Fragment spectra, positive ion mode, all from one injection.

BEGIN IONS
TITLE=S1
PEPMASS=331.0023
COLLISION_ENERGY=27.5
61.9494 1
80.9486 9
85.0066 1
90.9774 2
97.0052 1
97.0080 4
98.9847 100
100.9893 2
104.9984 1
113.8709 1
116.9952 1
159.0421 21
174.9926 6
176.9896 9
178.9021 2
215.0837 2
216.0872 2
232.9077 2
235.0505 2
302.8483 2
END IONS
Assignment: Unknown. Elutes at 13.5 min.

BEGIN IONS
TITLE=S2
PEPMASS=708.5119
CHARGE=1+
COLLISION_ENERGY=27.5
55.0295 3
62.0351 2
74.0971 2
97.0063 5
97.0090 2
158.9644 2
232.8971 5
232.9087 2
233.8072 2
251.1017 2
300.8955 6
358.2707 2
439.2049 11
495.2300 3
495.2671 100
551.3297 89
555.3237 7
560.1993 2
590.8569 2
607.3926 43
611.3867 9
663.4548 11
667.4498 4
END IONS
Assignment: No annotation. Elutes at 13.0 min.

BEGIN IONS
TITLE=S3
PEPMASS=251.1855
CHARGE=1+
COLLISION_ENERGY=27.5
57.0344 6 C3H5O+ loss of C9H22O4
57.0707 2
59.0500 100 C3H7O+ loss of C9H20O4
61.0656 3
75.0448 3
77.0604 3
83.0863 6 C6H11+ loss of C6H16O5
89.0603 7 C4H9O2+ loss of C8H18O3
95.0498 3
97.0074 4
98.9848 55
99.0810 3
101.0967 31 C6H13O+ loss of C6H14O4
107.9672 3
116.9952 2
117.0915 19 C6H13O2+ loss of C6H14O3
119.1069 3
133.0862 2
133.1015 2
137.0965 3
149.0237 6
153.0702 7
159.0420 17
177.1490 2
191.1045 4
195.1152 2
233.0366 4
233.1906 4
END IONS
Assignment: C12H27O5+; most likely C12H26O5 as [M+H]+. No structure assigned. Class: Organooxygen compounds. Elutes at 13.4 min.
Chance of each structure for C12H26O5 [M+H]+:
  Tetrapropylene glycol, CC(O)COC(C)COC(C)COC(C)CO: 31%
  1-[2-[2-(2-hydroxypropoxy)propoxy]propoxy]propan-2-ol, CC(O)COCC(C)OCC(C)OCC(C)O: 6%
  3-[3-[3-(3-hydroxypropoxy)propoxy]propoxy]propan-1-ol, OCCCOCCCOCCCOCCCO: 5%
  CC(O)COC(C)COCC(C)OCC(C)O: 3%
  other: 55%

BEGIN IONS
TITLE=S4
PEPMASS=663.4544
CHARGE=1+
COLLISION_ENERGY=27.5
55.0297 4
57.0708 4
97.0055 2
97.0088 3
383.1421 4 C22H24O4P+
439.2046 23 C26H32O4P+
495.2670 100 C30H40O4P+ loss of C12H24
495.2952 1
499.2618 4
551.3298 38 C34H48O4P+ loss of C8H16
555.3248 11
607.3916 7 C38H56O4P+ loss of C4H8
611.3878 5
663.4551 2 C42H64O4P+ precursor
END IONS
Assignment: [M+H]+, C42H63O4P, CC(C)(C)c1ccc(OP(=O)(Oc2ccc(C(C)(C)C)cc2C(C)(C)C)Oc2ccc(C(C)(C)C)cc2C(C)(C)C)c(C(C)(C)C)c1, Tris(2,4-di-tert-butylphenyl)phosphate [level 2] Stereochemistry is not determined. Compound class: Organic acids and derivatives / Organic phosphoric acids and derivatives. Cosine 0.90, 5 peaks. Elutes at 13.2 min.

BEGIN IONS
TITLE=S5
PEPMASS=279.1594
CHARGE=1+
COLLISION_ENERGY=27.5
57.0708 19 C4H9+
87.0448 1
101.0602 2
149.0237 100 C8H5O3+ loss of C8H18O
167.0342 5 C8H7O4+ loss of C8H16
191.0706 13 C11H11O3+ loss of C5H12O
209.0812 19 C11H13O4+ loss of C5H10
END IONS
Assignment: C16H23O4+; most likely C16H22O4 as [M+H]+. No structure assigned. Class: Benzene and substituted derivatives. Elutes at 13.2 min.
Chance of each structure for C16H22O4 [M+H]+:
  2-O-pentan-2-yl 1-O-propyl benzene-1,2-dicarboxylate, CCCOC(=O)c1ccccc1C(=O)OC(C)CCC: 6%
  Dibutyl phthalate, CCCCOC(=O)c1ccccc1C(=O)OCCCC: 4%
  Diisobutyl phthalate, CC(C)COC(=O)c1ccccc1C(=O)OCC(C)C: 3%
  other: 87%

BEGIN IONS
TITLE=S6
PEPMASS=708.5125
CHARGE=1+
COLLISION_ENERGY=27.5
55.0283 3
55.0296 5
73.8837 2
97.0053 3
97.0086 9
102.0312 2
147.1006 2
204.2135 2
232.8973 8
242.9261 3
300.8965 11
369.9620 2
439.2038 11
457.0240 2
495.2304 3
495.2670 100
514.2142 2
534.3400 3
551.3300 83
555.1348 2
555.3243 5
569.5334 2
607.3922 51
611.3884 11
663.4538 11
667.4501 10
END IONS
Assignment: No confident match or formula. Elutes at 13.2 min.

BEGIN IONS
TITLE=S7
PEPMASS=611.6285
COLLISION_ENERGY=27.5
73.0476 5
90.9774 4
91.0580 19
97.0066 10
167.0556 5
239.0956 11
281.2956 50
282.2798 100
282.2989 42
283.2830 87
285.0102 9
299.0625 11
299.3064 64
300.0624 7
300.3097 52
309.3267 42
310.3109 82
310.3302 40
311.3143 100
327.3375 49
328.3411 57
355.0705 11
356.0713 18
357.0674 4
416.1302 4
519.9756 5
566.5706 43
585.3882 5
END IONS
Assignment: Unassigned. Elutes at 13.2 min.

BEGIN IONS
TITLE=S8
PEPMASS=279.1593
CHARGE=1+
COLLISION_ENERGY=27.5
57.0708 20 C4H9+
87.0447 1
101.0602 2
149.0237 100 C8H5O3+ loss of C8H18O
167.0342 5 C8H7O4+ loss of C8H16
191.0707 15 C11H11O3+ loss of C5H12O
209.0812 20 C11H13O4+ loss of C5H10
END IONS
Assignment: C16H23O4+; most likely C16H22O4 as [M+H]+. No structure assigned. Class: Benzene and substituted derivatives. Elutes at 13.4 min.
Chance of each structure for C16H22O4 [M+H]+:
  2-O-pentan-2-yl 1-O-propyl benzene-1,2-dicarboxylate, CCCOC(=O)c1ccccc1C(=O)OC(C)CCC: 6%
  Dibutyl phthalate, CCCCOC(=O)c1ccccc1C(=O)OCCCC: 4%
  Diisobutyl phthalate, CC(C)COC(=O)c1ccccc1C(=O)OCC(C)C: 3%
  other: 87%

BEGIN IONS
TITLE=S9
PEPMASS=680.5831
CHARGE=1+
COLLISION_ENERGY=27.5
57.0708 7 C4H9+
67.0550 5 C5H7+
69.0707 9 C5H9+
71.0863 15 C5H11+
81.0706 12 C6H9+
83.0863 10 C6H11+
93.0705 3
95.0862 10 C7H11+
97.0066 7
97.1018 10 C7H13+
99.0810 24 C6H11O+
109.1018 8 C8H13+
111.1172 5 C8H15+
117.0914 5 C6H13O2+
121.1016 12 C9H13+
123.1173 8 C9H15+
127.1120 5 C8H15O+
135.1171 12 C10H15+
149.1327 5 C11H17+
219.2109 6 C16H27+
237.2218 17 C16H29O+
409.3320 100 C25H45O4+
437.3629 9 C27H49O4+
495.2674 24
519.4419 8 C33H59O4+ loss of C8H19NO2
547.4732 32 C35H63O4+ loss of C6H15NO2
551.3297 20
607.3918 9
END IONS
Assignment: C41H78NO6+; most likely C41H74O6 as [M+NH4]+. No structure assigned. Class: Glycerolipids. Elutes at 13.5 min.

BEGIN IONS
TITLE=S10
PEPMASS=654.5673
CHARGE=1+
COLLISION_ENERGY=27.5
57.0707 16 C4H9+
67.0551 9 C5H7+
69.0706 9 C5H9+
71.0863 47 C5H11+
81.0706 20 C6H9+
83.0863 12 C6H11+
85.1018 8 C6H13+
95.0862 24 C7H11+
97.0072 13
97.1018 13 C7H13+
99.0810 49 C6H11O+
109.1017 15 C8H13+
111.1173 9 C8H15+
117.0914 13 C6H13O2+
121.1017 11 C9H13+
123.1172 11 C9H15+
135.1171 12 C10H15+
137.1327 9 C10H17+
149.1328 4 C11H17+
211.2061 13 C14H27O+
219.2115 8 C16H27+
237.2216 16 C16H29O+
383.3161 90 C23H43O4+
409.3320 100 C25H45O4+
437.3623 4
493.4260 4
521.4576 71 C33H61O4+ loss of C6H15NO2
581.2420 5
END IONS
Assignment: triacylglycerol; TG 36:1; C39H72O6; [M+NH4]+. Elutes at 13.6 min.

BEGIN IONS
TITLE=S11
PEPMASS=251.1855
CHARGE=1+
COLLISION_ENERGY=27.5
57.0344 8 C3H5O+ loss of C9H22O4
57.0707 4 C4H9+ loss of C8H18O5
59.0500 100 C3H7O+ loss of C9H20O4
61.0656 3
75.0448 4 C3H7O2+ loss of C9H20O3
77.0604 2
83.0863 6 C6H11+ loss of C6H16O5
89.0603 10 C4H9O2+ loss of C8H18O3
95.0497 3
97.0064 6
98.9848 62
101.0967 33 C6H13O+ loss of C6H14O4
116.9953 2
117.0915 24 C6H13O2+ loss of C6H14O3
119.1071 3
123.0809 2
133.0863 3
137.0963 4 C9H13O+ loss of C3H14O4
149.0239 7
153.0700 6
159.0420 18
174.9925 4
177.1277 2
191.1050 5
195.1149 2
233.0366 5
233.1540 2
233.1906 3
END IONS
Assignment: C12H27O5+; most likely C12H26O5 as [M+H]+. No structure assigned. Class: Organooxygen compounds. Elutes at 13.3 min.
Chance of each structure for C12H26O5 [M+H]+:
  Tetrapropylene glycol, CC(O)COC(C)COC(C)COC(C)CO: 31%
  1-[2-[2-(2-hydroxypropoxy)propoxy]propoxy]propan-2-ol, CC(O)COCC(C)OCC(C)OCC(C)O: 6%
  3-[3-[3-(3-hydroxypropoxy)propoxy]propoxy]propan-1-ol, OCCCOCCCOCCCOCCCO: 5%
  CC(O)COC(C)COCC(C)OCC(C)O: 3%
  other: 55%

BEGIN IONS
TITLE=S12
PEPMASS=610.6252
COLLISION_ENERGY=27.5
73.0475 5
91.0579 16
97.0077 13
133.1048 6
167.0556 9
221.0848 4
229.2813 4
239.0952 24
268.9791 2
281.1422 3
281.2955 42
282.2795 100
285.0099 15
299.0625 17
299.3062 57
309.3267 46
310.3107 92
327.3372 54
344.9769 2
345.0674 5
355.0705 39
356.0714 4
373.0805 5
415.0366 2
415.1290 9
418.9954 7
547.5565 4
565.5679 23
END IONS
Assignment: Unknown. Elutes at 13.6 min.

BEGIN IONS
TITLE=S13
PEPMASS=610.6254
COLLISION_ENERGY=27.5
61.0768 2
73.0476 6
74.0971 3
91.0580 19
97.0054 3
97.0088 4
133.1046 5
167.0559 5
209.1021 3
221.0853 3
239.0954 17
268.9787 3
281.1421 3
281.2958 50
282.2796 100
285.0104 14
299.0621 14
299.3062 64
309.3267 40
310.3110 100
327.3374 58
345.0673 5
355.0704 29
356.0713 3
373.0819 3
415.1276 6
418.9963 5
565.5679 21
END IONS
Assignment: No annotation. Elutes at 13.2 min.

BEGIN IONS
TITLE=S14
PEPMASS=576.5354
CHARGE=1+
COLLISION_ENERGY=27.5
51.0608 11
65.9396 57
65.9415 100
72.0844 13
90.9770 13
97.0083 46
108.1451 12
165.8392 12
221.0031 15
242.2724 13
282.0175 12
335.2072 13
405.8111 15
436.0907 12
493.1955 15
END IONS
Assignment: Not annotated. Elutes at 13.2 min.

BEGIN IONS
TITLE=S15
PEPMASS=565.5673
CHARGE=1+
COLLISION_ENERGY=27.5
61.0768 1
65.9311 5
65.9331 1
97.0059 2
105.0703 1
281.2957 25 C18H37N2+
282.2796 100 C18H36NO+
299.3062 31 C18H39N2O+
309.3269 29 C20H41N2+
310.3109 91 C20H40NO+
327.3375 26 C20H43N2O+
565.5672 2 C36H73N2O2+ precursor
END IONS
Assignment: Ion formula C36H73N2O2+; adduct and structure open. Class: Fatty Acyls. Elutes at 13.2 min.

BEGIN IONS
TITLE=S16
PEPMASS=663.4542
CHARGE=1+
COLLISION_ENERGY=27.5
55.0282 1
55.0297 4
57.0707 3
97.0065 4
383.1412 4 C22H24O4P+
439.2041 26 C26H32O4P+
495.2671 100 C30H40O4P+ loss of C12H24
499.2628 4
551.3298 38 C34H48O4P+ loss of C8H16
555.3250 12
607.3924 7 C38H56O4P+ loss of C4H8
611.3851 5
END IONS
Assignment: [M+H]+ of Tris(2,4-di-tert-butylphenyl)phosphate (C42H63O4P); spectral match. CC(C)(C)c1ccc(OP(=O)(Oc2ccc(C(C)(C)C)cc2C(C)(C)C)Oc2ccc(C(C)(C)C)cc2C(C)(C)C)c(C(C)(C)C)c1 A positional isomer or stereoisomer could give the same spectrum. (Organic acids and derivatives / Organic phosphoric acids and derivatives). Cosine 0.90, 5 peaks. Elutes at 13.0 min.

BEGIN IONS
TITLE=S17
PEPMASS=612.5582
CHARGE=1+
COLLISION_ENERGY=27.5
57.0708 14 C4H9+
69.0707 13 C5H9+
71.0863 14 C5H11+
81.0706 15 C6H9+
83.0863 19 C6H11+
85.1019 12 C6H13+
91.0581 27
95.0862 21 C7H11+
97.0070 14
97.1018 16 C7H13+
109.1016 14 C8H13+
121.1018 8 C9H13+
239.0952 12
265.2534 9 C18H33O+
282.2808 9 C18H36NO+
283.2832 13
285.0103 8
299.0623 11
300.3101 10
310.3112 8 C20H40NO+
311.2587 10 C19H35O3+
311.3144 14
313.2741 92 C19H37O3+
328.3423 10
339.2901 100 C21H39O3+
355.0711 15
357.0666 21
577.5202 70 C37H69O4+ loss of H2O + NH3
END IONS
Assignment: Lipid: DG 16:0_18:1 (C37H70O5, [M+NH4]+). Double-bond positions are not determined. Elutes at 13.5 min.

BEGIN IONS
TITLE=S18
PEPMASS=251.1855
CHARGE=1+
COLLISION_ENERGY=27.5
57.0343 7 C3H5O+ loss of C9H22O4
57.0707 2
59.0500 100 C3H7O+ loss of C9H20O4
61.0656 3
75.0448 4 C3H7O2+ loss of C9H20O3
77.0603 2
83.0862 6 C6H11+ loss of C6H16O5
89.0604 6 C4H9O2+ loss of C8H18O3
95.0496 3
95.0861 3
97.0080 3
98.9847 61
101.0966 33 C6H13O+ loss of C6H14O4
116.9952 2
117.0914 22 C6H13O2+ loss of C6H14O3
119.1071 3
121.1228 2
123.0808 2
149.0236 7
153.0701 7
159.0420 19
174.9926 4
177.1273 2
177.1487 2
195.1149 2
233.0364 6
233.1904 3
251.1859 2 C12H27O5+ precursor
END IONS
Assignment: C12H27O5+; most likely C12H26O5 as [M+H]+. No structure assigned. Class: Organooxygen compounds. Elutes at 13.1 min.
Chance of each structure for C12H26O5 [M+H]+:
  Tetrapropylene glycol, CC(O)COC(C)COC(C)COC(C)CO: 31%
  1-[2-[2-(2-hydroxypropoxy)propoxy]propoxy]propan-2-ol, CC(O)COCC(C)OCC(C)OCC(C)O: 6%
  3-[3-[3-(3-hydroxypropoxy)propoxy]propoxy]propan-1-ol, OCCCOCCCOCCCOCCCO: 5%
  CC(O)COC(C)COCC(C)OCC(C)O: 3%
  other: 55%

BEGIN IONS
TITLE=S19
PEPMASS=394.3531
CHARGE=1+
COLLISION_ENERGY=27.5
71.0864 9 C5H11+
75.9293 4
80.8718 4
80.9485 11
85.1019 6 C6H13+
87.0810 4 C5H11O+
89.0604 82
97.0074 32
102.0857 4
107.0707 20 C4H11O3+
113.0399 5
113.9697 4
133.0863 79
149.0238 5
149.1177 7 C7H17O3+
151.0969 11 C6H15O4+
163.2005 4
177.1122 11
177.8711 4
195.1231 100 C8H19O5+ loss of C13H29N
203.8076 4
300.8048 4
333.9062 4
343.3045 6
377.2635 8
382.7657 5
END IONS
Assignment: C21H48NO5+; most likely C21H44O5 as [M+NH4]+. No structure assigned. Class: Organooxygen compounds. Elutes at 13.2 min.
Chance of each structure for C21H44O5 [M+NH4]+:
  2-[2-[2-(2-tridecoxyethoxy)ethoxy]ethoxy]ethanol, CCCCCCCCCCCCCOCCOCCOCCOCCO: 13%
  2-[2-[2-(2-tridecan-7-yloxyethoxy)ethoxy]ethoxy]ethanol, CCCCCCC(CCCCCC)OCCOCCOCCOCCO: 6%
  CCCCCCCCCCCC(C)OCCOCCOCCOCCO (in silico): 4%
  other: 77%

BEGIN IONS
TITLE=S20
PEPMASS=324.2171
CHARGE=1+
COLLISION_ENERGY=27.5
50.0011 10
57.0707 21 C4H9+
59.0501 20 C3H7O+
62.9824 8
80.9486 12
87.0447 14 C4H7O2+
89.0604 29
97.0061 18
97.0087 10
101.0603 38 C5H9O2+
101.0967 16 C6H13O+
115.0758 22 C6H11O2+
133.0862 11
145.1225 13 C8H17O2+ loss of C10H13NO2
149.0236 100 C8H5O3+ loss of C10H25NO
149.1175 11 C7H17O3+ loss of C11H13NO
191.0710 20
207.1215 8
218.7635 8
248.1522 11
END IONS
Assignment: Ion formula C18H30NO4+; adduct and structure open. Elutes at 13.4 min.
Chance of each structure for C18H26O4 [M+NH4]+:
  2-O-heptyl 1-O-propyl benzene-1,2-dicarboxylate, CCCCCCCOC(=O)c1ccccc1C(=O)OCCC: 11%
  4-O-heptyl 1-O-propyl benzene-1,4-dicarboxylate, CCCCCCCOC(=O)c1ccc(C(=O)OCCC)cc1: 5%
  CCCOC(=O)c1ccccc1C(=O)OC(C(C)C)C(C)C: 4%
  other: 80%

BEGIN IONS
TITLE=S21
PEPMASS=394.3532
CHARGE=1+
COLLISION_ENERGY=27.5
55.0603 5
71.0863 8 C5H11+
73.0995 5
78.0769 4
80.9486 8
85.1017 6 C6H13+
89.0604 88
97.0061 29
97.0095 8
107.0708 22 C4H11O3+
112.1051 5
116.9578 5
120.8848 5
124.1379 5
133.0862 70
149.1178 11 C7H17O3+
151.0967 15 C6H15O4+
177.1126 13
177.8002 5
195.1232 100 C8H19O5+ loss of C13H29N
229.1377 7
315.3646 5
377.2631 6
END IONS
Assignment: C21H48NO5+; most likely C21H44O5 as [M+NH4]+. No structure assigned. Class: Organooxygen compounds. Elutes at 13.4 min.
Chance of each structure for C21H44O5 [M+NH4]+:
  2-[2-[2-(2-tridecoxyethoxy)ethoxy]ethoxy]ethanol, CCCCCCCCCCCCCOCCOCCOCCOCCO: 13%
  2-[2-[2-(2-tridecan-7-yloxyethoxy)ethoxy]ethoxy]ethanol, CCCCCCC(CCCCCC)OCCOCCOCCOCCO: 6%
  CCCCCCCCCCCC(C)OCCOCCOCCOCCO (in silico): 4%
  other: 77%

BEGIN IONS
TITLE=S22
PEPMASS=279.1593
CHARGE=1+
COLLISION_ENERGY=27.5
57.0708 21 C4H9+
87.0447 2
101.0602 2
149.0236 100 C8H5O3+ loss of C8H18O
167.0342 6 C8H7O4+ loss of C8H16
191.0706 15 C11H11O3+ loss of C5H12O
209.0812 21 C11H13O4+ loss of C5H10
END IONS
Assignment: C16H23O4+; most likely C16H22O4 as [M+H]+. No structure assigned. Class: Benzene and substituted derivatives. Elutes at 13.1 min.
Chance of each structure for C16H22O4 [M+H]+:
  2-O-pentan-2-yl 1-O-propyl benzene-1,2-dicarboxylate, CCCOC(=O)c1ccccc1C(=O)OC(C)CCC: 6%
  Dibutyl phthalate, CCCCOC(=O)c1ccccc1C(=O)OCCCC: 4%
  Diisobutyl phthalate, CC(C)COC(=O)c1ccccc1C(=O)OCC(C)C: 3%
  other: 87%

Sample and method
Sample origin: Homo sapiens
Mass spectrometer: Thermo Q Exactive Orbitrap
Method: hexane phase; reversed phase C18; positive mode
Extract: hexane phase
Time: day 19
Treatment: adipogenic differentiation cocktail
Material: Adipocyte spheroids
Strain: TERT-hWA
Data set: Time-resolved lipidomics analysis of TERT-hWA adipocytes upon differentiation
